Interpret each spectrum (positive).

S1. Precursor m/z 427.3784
57.0697 7 C4H9+
71.0854 13 C5H11+
72.0889 3
74.0963 3
81.0699 4
102.1272 3
111.1167 2
121.1009 11 C9H13+
122.1049 4
139.1114 28 C9H15O+
140.1148 13
203.1054 3
203.1276 100 C10H19O4+
204.1092 3
204.1310 67
Annotation?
Ion C26H51O4+, likely [M+H]+ of C26H50O4; structure open. (p = 0.99). tR 3139 s.
Possible structures for C26H50O4 [M+H]+ (probability): bis (2ethylhexyl) sebacate, CCCCC(CC)COC(=O)CCCCCCCCC(=O)OCC(CC)CCCC: 0.30; Dioctyl sebacate, CCCCCCCCOC(=O)CCCCCCCCC(=O)OCCCCCCCC: 0.18; bis(6-methylheptyl) decanedioate, CC(C)CCCCCOC(=O)CCCCCCCCC(=O)OCCCCCC(C)C: 0.05; bis(2-ethylhexyl) 2-ethyloctanedioate, CCCCC(CC)COC(=O)CCCCCC(CC)C(=O)OCC(CC)CCCC: 0.04; other: 0.43

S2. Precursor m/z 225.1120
55.0177 77 C3H3O+ loss of C9H14O3
57.0698 9 C4H9+ loss of C8H8O4
60.9350 3
68.9967 3
79.0540 13 C6H7+ loss of C6H10O4
81.0696 35 C6H9+ loss of C6H8O4
83.0491 4
95.0856 6 C7H11+ loss of C5H6O4
98.9844 4
99.0808 4 C6H11O+ loss of C6H6O3
102.1274 18
105.0331 100 C7H5O+ loss of C5H12O3
109.1013 5 C8H13+ loss of C4H4O4
147.0438 12 C9H7O2+ loss of C3H10O2
Best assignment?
Ion C12H17O4+, likely [M+H]+ of C12H16O4; structure open. (p = 0.91). tR 3144 s.
Possible structures for C12H16O4 [M+H]+ (probability): (2-prop-2-enoyloxycyclohexyl) prop-2-enoate, C=CC(=O)OC1CCCCC1OC(=O)C=C: 0.10; (4-prop-2-enoyloxycyclohexyl) prop-2-enoate, C=CC(=O)OC1CCC(OC(=O)C=C)CC1: 0.08; (3-prop-2-enoyloxycyclohexyl) prop-2-enoate, C=CC(=O)OC1CCCC(OC(=O)C=C)C1: 0.03; other: 0.79

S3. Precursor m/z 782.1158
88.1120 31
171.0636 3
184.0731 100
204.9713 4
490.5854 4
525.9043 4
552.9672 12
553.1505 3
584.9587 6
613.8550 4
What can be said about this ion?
Unknown. tR 3146 s.

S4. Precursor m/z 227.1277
55.0177 10 C3H3O+ loss of C9H16O3
55.0541 100 C4H7+ loss of C8H12O4
57.0701 2
73.0282 25 C3H5O2+ loss of C9H14O2
83.0852 53 C6H11+ loss of C6H8O4
100.1118 4
102.1273 2
Which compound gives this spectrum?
Ion C12H19O4+, likely [M+H]+ of C12H18O4; structure open. (p = 0.99). tR 3146 s.
Possible structures for C12H18O4 [M+H]+ (probability): 1,6-Bis(acryloyloxy)hexane, C=CC(=O)OCCCCCCOC(=O)C=C: 0.49; (3-methyl-5-prop-2-enoyloxypentyl) prop-2-enoate, C=CC(=O)OCCC(C)CCOC(=O)C=C: 0.07; 2-prop-2-enoyloxyhexyl prop-2-enoate, C=CC(=O)OCC(CCCC)OC(=O)C=C: 0.04; 5-prop-2-enoyloxyhexyl prop-2-enoate, C=CC(=O)OCCCCC(C)OC(=O)C=C: 0.04; other: 0.36

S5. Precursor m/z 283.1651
55.0177 12 C3H3O+
57.0698 3
88.0755 55 C4H10NO+ loss of C10H13NO3
142.0859 100 C7H12NO2+ loss of C7H11NO2
Best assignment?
Best ion formula, uncertain: C14H23N2O4+. (p = 0.74). tR 3147 s.

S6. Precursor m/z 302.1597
55.0179 6 C3H3O+
68.0714 5
99.0438 100 C5H7O2+
296.8008 5
What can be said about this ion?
Composition C14H24NO6+; not identified further. (p = 0.92). tR 3147 s.

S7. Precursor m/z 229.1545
55.0541 11 C4H7+ loss of C7H14N2O3
57.0697 4 C4H9+ loss of C7H12N2O3
69.0698 16 C5H9+ loss of C6H12N2O3
76.9956 3
83.0858 4 C6H11+ loss of C5H10N2O3
86.8650 3
88.0754 7 C4H10NO+ loss of C7H11NO2
95.0855 5 C7H11+ loss of C4H10N2O3
100.0755 100 C5H10NO+ loss of C6H11NO2
114.0911 10 C6H12NO+ loss of C5H9NO2
115.0753 4 C6H11O2+ loss of C5H10N2O
151.0385 5
157.9546 3
229.1539 6 C11H21N2O3+ (precursor)
What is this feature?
Best ion formula, uncertain: C11H21N2O3+. (p = 0.81). tR 3150 s.

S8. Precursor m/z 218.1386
45.0333 8 C2H5O+ loss of C8H15NO3
47.9869 5
49.0535 5
55.0542 11 C4H7+ loss of C6H13NO4
83.0488 7 C5H7O+ loss of C5H13NO3
84.0520 6
100.0754 100 C5H10NO+ loss of C5H10O3
101.0596 9 C5H9O2+ loss of C5H11NO2
111.0440 11 C6H7O2+ loss of C4H13NO2
112.0473 15
156.0734 22
165.1563 6
174.0828 6
What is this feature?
Composition C10H20NO4+; not identified further. (p = 1.00). tR 3150 s.

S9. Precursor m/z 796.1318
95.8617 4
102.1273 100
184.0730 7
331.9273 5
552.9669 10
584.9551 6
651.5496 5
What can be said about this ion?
No annotation. tR 3150 s.

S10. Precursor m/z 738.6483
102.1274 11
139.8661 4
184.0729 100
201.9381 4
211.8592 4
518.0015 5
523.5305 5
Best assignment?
Unknown. tR 3151 s.

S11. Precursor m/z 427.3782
57.0697 6 C4H9+
71.0854 13 C5H11+
72.0887 4
74.0963 3
81.0697 5 C6H9+
88.1119 3
97.0646 2
102.1276 3
121.1009 9 C9H13+
122.1039 3
139.1115 24 C9H15O+
140.1148 15
149.0955 2
203.1276 100 C10H19O4+
203.1498 3
204.1310 67
What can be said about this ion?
Ion C26H51O4+, likely [M+H]+ of C26H50O4; structure open. Likely class: Fatty Acyls. (p = 0.99). tR 3152 s.
Possible structures for C26H50O4 [M+H]+ (probability): bis (2ethylhexyl) sebacate, CCCCC(CC)COC(=O)CCCCCCCCC(=O)OCC(CC)CCCC: 0.30; Dioctyl sebacate, CCCCCCCCOC(=O)CCCCCCCCC(=O)OCCCCCCCC: 0.18; bis(6-methylheptyl) decanedioate, CC(C)CCCCCOC(=O)CCCCCCCCC(=O)OCCCCCC(C)C: 0.05; bis(2-ethylhexyl) 2-ethyloctanedioate, CCCCC(CC)COC(=O)CCCCCC(CC)C(=O)OCC(CC)CCCC: 0.04; other: 0.43

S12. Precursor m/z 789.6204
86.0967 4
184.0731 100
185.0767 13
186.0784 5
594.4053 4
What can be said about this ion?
No confident match or formula. tR 3158 s.

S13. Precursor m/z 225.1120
55.0177 94 C3H3O+ loss of C9H14O3
57.0697 9 C4H9+ loss of C8H8O4
63.0060 4
69.0695 5 C5H9+ loss of C7H8O4
79.0539 16 C6H7+ loss of C6H10O4
81.0695 38 C6H9+ loss of C6H8O4
93.0543 5 C3H9O3+ loss of C9H8O
95.0853 8 C7H11+ loss of C5H6O4
102.1273 27
105.0330 100 C7H5O+ loss of C5H12O3
147.0434 12 C9H7O2+ loss of C3H10O2
What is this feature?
Ion C12H17O4+, likely [M+H]+ of C12H16O4; structure open. (p = 0.91). tR 3158 s.
Possible structures for C12H16O4 [M+H]+ (probability): (2-prop-2-enoyloxycyclohexyl) prop-2-enoate, C=CC(=O)OC1CCCCC1OC(=O)C=C: 0.10; (4-prop-2-enoyloxycyclohexyl) prop-2-enoate, C=CC(=O)OC1CCC(OC(=O)C=C)CC1: 0.08; (3-prop-2-enoyloxycyclohexyl) prop-2-enoate, C=CC(=O)OC1CCCC(OC(=O)C=C)C1: 0.03; other: 0.79

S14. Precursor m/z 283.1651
55.0177 14 C3H3O+
57.0698 4 C4H9+
69.0698 2
88.0754 52 C4H10NO+ loss of C10H13NO3
142.0858 100 C7H12NO2+ loss of C7H11NO2
Annotation?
Best ion formula, uncertain: C14H23N2O4+. (p = 0.74). tR 3159 s.

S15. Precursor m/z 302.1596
55.0179 9 C3H3O+
57.0699 3
69.0699 3
94.0671 3
99.0439 100 C5H7O2+
115.1046 3
141.0910 4 C8H13O2+ loss of C6H11NO4
213.1127 10
281.1221 3
Best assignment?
Ion C14H24NO6+, likely [M+NH4]+ of C14H20O6; structure open. (p = 0.96). tR 3159 s.

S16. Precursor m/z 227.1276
55.0177 12 C3H3O+ loss of C9H16O3
55.0541 100 C4H7+ loss of C8H12O4
57.0697 2
69.0697 2
73.0281 28 C3H5O2+ loss of C9H14O2
83.0852 60 C6H11+ loss of C6H8O4
100.1115 3
What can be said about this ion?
Ion C12H19O4+, likely [M+H]+ of C12H18O4; structure open. (p = 0.99). tR 3159 s.
Possible structures for C12H18O4 [M+H]+ (probability): 1,6-Bis(acryloyloxy)hexane, C=CC(=O)OCCCCCCOC(=O)C=C: 0.49; (3-methyl-5-prop-2-enoyloxypentyl) prop-2-enoate, C=CC(=O)OCCC(C)CCOC(=O)C=C: 0.07; 2-prop-2-enoyloxyhexyl prop-2-enoate, C=CC(=O)OCC(CCCC)OC(=O)C=C: 0.04; 5-prop-2-enoyloxyhexyl prop-2-enoate, C=CC(=O)OCCCCC(C)OC(=O)C=C: 0.04; other: 0.36

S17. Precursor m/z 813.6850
86.0960 4
141.9889 3
184.0731 100 C5H15NO4P+
185.0764 14
342.7493 3
400.1808 3
473.4439 3
Identity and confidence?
Lipid: SM 42:2;O2 (C47H93N2O6P, [M+H]+). tR 3162 s.

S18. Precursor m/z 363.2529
57.0699 23 C4H9+
102.1275 84
105.1401 7
149.0231 100 C8H5O3+
172.8206 5
245.2132 7
273.2566 7 C20H33+ loss of C2H2O4
313.7878 6
Which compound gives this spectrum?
Composition C22H35O4+; not identified further. (p = 0.91). tR 3162 s.
Possible structures for C22H34O4 [M+H]+ (probability): Diisoheptyl phthalate, CC(C)CCCCOC(=O)c1ccccc1C(=O)OCCCCC(C)C: 0.22; Diheptyl phthalate, CCCCCCCOC(=O)c1ccccc1C(=O)OCCCCCCC: 0.12; 2-(12-methyltridecoxycarbonyl)benzoic acid, CC(C)CCCCCCCCCCCOC(=O)c1ccccc1C(=O)O: 0.04; other: 0.62

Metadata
Sample origin: Homo sapiens
Acquired on: Orbitrap Eclipse
Material: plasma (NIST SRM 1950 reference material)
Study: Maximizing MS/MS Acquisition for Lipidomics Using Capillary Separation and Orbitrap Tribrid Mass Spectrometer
Tags: lipidomics, nanoLC, tribrid instrument
MassIVE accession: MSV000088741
